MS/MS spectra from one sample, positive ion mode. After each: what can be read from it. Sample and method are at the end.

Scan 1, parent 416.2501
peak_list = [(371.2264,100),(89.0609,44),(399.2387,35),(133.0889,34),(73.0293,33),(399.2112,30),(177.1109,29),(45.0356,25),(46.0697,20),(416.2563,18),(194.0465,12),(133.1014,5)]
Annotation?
Composition C17H38NO10+; not identified further. (p = 0.90). Eluted at 2.4 min.
Peak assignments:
371.2264 C16H35O9+ loss of CH3NO
194.0465 C9H8NO4+
177.1109 C8H17O4+
133.1014 C10H13+
89.0609 C4H9O2+
73.0293 C3H5O2+

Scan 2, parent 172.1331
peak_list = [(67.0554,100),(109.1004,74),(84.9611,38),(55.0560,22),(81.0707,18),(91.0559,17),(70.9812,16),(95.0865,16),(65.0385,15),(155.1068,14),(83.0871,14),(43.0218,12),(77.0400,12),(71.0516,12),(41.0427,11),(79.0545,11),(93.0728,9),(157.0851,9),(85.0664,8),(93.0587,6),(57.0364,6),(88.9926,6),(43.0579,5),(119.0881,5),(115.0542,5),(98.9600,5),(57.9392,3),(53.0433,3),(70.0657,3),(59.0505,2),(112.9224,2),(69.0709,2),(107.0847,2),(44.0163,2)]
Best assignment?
Composition C9H18NO2+; not identified further. (p = 1.00). Eluted at 2.6 min.
Peak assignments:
155.1068 C9H15O2+ loss of NH3
109.1004 C8H13+ loss of CH5NO2
95.0865 C7H11+ loss of C2H7NO2
81.0707 C6H9+ loss of C3H9NO2
79.0545 C6H7+ loss of C3H11NO2
77.0400 C6H5+ loss of C3H13NO2
67.0554 C5H7+
65.0385 C5H5+

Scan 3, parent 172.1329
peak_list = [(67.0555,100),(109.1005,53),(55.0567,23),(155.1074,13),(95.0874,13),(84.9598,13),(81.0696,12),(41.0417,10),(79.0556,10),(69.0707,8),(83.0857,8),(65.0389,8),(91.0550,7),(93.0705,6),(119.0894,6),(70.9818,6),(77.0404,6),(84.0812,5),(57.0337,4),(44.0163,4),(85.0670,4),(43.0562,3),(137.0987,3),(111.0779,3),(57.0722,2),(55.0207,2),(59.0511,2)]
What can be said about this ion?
Composition C9H18NO2+; not identified further. (p = 1.00). Eluted at 2.6 min.
Peak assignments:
155.1074 C9H15O2+ loss of NH3
109.1005 C8H13+ loss of CH5NO2
93.0705 C7H9+ loss of C2H9NO2
91.0550 C7H7+ loss of C2H11NO2
83.0857 C6H11+ loss of C3H7NO2
81.0696 C6H9+ loss of C3H9NO2
79.0556 C6H7+ loss of C3H11NO2
69.0707 C5H9+
67.0555 C5H7+
65.0389 C5H5+
57.0337 C3H5O+

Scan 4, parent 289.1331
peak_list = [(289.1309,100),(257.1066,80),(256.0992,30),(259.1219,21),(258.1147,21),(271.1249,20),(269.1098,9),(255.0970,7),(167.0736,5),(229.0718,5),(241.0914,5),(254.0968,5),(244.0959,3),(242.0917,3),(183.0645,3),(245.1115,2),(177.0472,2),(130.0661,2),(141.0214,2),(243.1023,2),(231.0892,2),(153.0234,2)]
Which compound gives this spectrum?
C19H17N2O+; most likely C19H16N2O as [M+H]+. No structure assigned. (p = 0.73). Eluted at 3.3 min.
Peak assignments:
289.1309 C19H17N2O+ precursor
271.1249 C19H15N2+ loss of H2O
259.1219 C18H15N2+ loss of CH2O
257.1066 C18H13N2+ loss of CH4O
254.0968 C19H12N+ loss of H2O + NH3

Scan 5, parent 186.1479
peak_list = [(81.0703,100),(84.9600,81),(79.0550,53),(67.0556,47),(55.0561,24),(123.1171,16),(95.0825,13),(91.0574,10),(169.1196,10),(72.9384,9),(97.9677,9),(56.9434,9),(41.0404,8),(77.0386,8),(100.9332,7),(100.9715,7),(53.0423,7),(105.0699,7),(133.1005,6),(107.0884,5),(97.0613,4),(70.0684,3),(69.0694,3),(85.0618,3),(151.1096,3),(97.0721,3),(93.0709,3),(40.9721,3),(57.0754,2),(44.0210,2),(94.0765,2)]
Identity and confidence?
Composition C10H20NO2+; not identified further. (p = 1.00). Eluted at 3.4 min.
Peak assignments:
133.1005 C10H13+ loss of 2 H2O + NH3
123.1171 C9H15+ loss of CH5NO2
105.0699 C8H9+ loss of C2H11NO2
81.0703 C6H9+
79.0550 C6H7+
77.0386 C6H5+
67.0556 C5H7+

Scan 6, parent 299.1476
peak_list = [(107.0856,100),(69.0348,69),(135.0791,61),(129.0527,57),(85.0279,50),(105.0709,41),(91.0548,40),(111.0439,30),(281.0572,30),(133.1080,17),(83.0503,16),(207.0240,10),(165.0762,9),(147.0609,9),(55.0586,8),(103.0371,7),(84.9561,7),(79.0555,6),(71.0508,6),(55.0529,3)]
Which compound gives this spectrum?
C15H23O6+; most likely C15H22O6 as [M+H]+. No structure assigned. (p = 0.93). Eluted at 3.4 min.
Structure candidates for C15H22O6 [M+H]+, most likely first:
18% Cc1ccc(C2OC(CO)C(O)C(C(O)CO)O2)cc1C
4% Cc1ccc(C2OCC(O)C(C(O)C(O)CO)O2)cc1C
78% something else
Peak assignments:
165.0762 C6H13O5+
135.0791 C9H11O+
111.0439 C6H7O2+
107.0856 C8H11+
105.0709 C8H9+
91.0548 C7H7+
85.0279 C4H5O2+
83.0503 C5H7O+
79.0555 C6H7+
69.0348 C4H5O+

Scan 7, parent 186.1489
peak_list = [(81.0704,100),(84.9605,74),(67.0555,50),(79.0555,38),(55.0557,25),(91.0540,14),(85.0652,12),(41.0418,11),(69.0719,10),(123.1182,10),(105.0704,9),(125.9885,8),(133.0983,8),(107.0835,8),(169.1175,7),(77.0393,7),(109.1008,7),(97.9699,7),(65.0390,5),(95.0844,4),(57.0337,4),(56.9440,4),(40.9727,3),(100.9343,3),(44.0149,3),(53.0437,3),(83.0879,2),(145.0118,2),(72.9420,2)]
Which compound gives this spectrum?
Composition C10H20NO2+; not identified further. (p = 1.00). Eluted at 3.5 min.
Peak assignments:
123.1182 C9H15+ loss of CH5NO2
109.1008 C8H13+ loss of C2H7NO2
105.0704 C8H9+ loss of C2H11NO2
91.0540 C7H7+ loss of C3H13NO2
85.0652 C5H9O+
81.0704 C6H9+
79.0555 C6H7+
77.0393 C6H5+
67.0555 C5H7+
65.0390 C5H5+
55.0557 C4H7+

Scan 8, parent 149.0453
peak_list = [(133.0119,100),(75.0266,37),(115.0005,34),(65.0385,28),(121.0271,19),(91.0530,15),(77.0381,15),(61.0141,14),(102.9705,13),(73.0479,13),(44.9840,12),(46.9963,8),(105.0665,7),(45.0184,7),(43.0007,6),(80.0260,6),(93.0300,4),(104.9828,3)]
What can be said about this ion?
Unassigned. Eluted at 3.5 min.

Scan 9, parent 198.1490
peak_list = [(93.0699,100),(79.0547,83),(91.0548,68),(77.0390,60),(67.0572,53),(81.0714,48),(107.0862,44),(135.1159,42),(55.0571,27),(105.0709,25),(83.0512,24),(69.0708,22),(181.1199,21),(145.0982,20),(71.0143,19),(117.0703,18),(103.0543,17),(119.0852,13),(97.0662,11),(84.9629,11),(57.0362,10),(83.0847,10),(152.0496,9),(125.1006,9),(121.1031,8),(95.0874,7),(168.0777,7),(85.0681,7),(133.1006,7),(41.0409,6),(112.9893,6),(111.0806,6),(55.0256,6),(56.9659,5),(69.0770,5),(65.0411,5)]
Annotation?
Composition C11H20NO2+; not identified further. (p = 1.00). Eluted at 3.6 min.
Peak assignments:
135.1159 C10H15+ loss of CH5NO2
133.1006 C10H13+ loss of CH7NO2
119.0852 C9H11+ loss of C2H9NO2
117.0703 C9H9+ loss of C2H11NO2
111.0806 C7H11O+ loss of C4H9NO
107.0862 C8H11+ loss of C3H9NO2
105.0709 C8H9+ loss of C3H11NO2
103.0543 C8H7+ loss of C3H13NO2
97.0662 C6H9O+
93.0699 C7H9+
91.0548 C7H7+
83.0847 C6H11+
79.0547 C6H7+
77.0390 C6H5+
69.0708 C5H9+

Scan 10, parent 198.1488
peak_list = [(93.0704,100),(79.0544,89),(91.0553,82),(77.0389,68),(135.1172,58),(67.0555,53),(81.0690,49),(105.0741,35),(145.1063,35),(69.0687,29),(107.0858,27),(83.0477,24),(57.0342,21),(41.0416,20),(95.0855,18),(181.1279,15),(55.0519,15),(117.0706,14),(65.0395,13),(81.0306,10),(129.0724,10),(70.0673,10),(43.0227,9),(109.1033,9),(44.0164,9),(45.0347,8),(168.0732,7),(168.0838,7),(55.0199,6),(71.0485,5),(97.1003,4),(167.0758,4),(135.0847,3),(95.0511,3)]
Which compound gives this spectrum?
Composition C11H20NO2+; not identified further. (p = 1.00). Eluted at 3.7 min.
Peak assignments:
135.1172 C10H15+ loss of CH5NO2
117.0706 C9H9+ loss of C2H11NO2
107.0858 C8H11+ loss of C3H9NO2
97.1003 C7H13+
95.0855 C7H11+
93.0704 C7H9+
91.0553 C7H7+
83.0477 C5H7O+
81.0690 C6H9+
79.0544 C6H7+
77.0389 C6H5+
71.0485 C4H7O+
69.0687 C5H9+
67.0555 C5H7+
65.0395 C5H5+
57.0342 C3H5O+
45.0347 C2H5O+

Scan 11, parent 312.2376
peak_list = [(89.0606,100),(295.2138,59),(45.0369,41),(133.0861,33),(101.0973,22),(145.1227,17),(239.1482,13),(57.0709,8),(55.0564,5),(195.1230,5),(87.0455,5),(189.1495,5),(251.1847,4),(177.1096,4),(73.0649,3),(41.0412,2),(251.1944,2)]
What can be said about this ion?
C14H34NO6+; most likely C14H30O6 as [M+NH4]+. No structure assigned. (p = 0.93). Eluted at 3.8 min.
Structure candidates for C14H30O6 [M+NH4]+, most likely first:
46% 2-[2-[2-[2-(2-butoxyethoxy)ethoxy]ethoxy]ethoxy]ethanol, CCCCOCCOCCOCCOCCOCCO
54% something else
Peak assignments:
295.2138 C14H31O6+ loss of NH3
251.1847 C12H27O5+ loss of C2H7NO
239.1482 C10H23O6+ loss of C4H11N
195.1230 C8H19O5+
145.1227 C8H17O2+
133.0861 C6H13O3+
101.0973 C6H13O+
89.0606 C4H9O2+
87.0455 C4H7O2+
57.0709 C4H9+

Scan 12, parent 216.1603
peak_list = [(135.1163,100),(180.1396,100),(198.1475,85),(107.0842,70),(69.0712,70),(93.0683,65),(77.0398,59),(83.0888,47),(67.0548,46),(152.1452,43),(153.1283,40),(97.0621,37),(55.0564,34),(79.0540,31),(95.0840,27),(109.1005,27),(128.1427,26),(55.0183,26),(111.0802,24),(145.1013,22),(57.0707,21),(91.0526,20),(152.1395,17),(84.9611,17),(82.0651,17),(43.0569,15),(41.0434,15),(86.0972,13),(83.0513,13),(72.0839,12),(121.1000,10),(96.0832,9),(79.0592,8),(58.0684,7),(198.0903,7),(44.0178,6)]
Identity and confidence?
C11H22NO3+; most likely C11H21NO3 as [M+H]+. No structure assigned. (p = 1.00). Eluted at 3.8 min.
Structure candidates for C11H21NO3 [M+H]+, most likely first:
21% 11-amino-11-oxoundecanoic acid, NC(=O)CCCCCCCCCC(=O)O (in silico)
79% something else
Peak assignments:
198.1475 C11H20NO2+ loss of H2O
180.1396 C11H18NO+ loss of 2 H2O
153.1283 C10H17O+ loss of CH5NO2
145.1013 C11H13+ loss of H9NO3
135.1163 C10H15+ loss of CH7NO3
128.1427 C8H18N+ loss of C3H4O3
121.1000 C9H13+ loss of C2H9NO3
111.0802 C7H11O+
109.1005 C8H13+
107.0842 C8H11+
95.0840 C7H11+
86.0972 C5H12N+
82.0651 C5H8N+
79.0540 C6H7+
77.0398 C6H5+
69.0712 C5H9+
67.0548 C5H7+
57.0707 C4H9+
55.0183 C3H3O+

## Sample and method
Source given for the study: unidentified soil organisms
Mass spectrometer: TripleTOF 5600
Method: positive mode, TripleTOF 5600
Material: soil
Data set: Nitrogen deposition soil samples
Tags: untargeted soil metabolomics
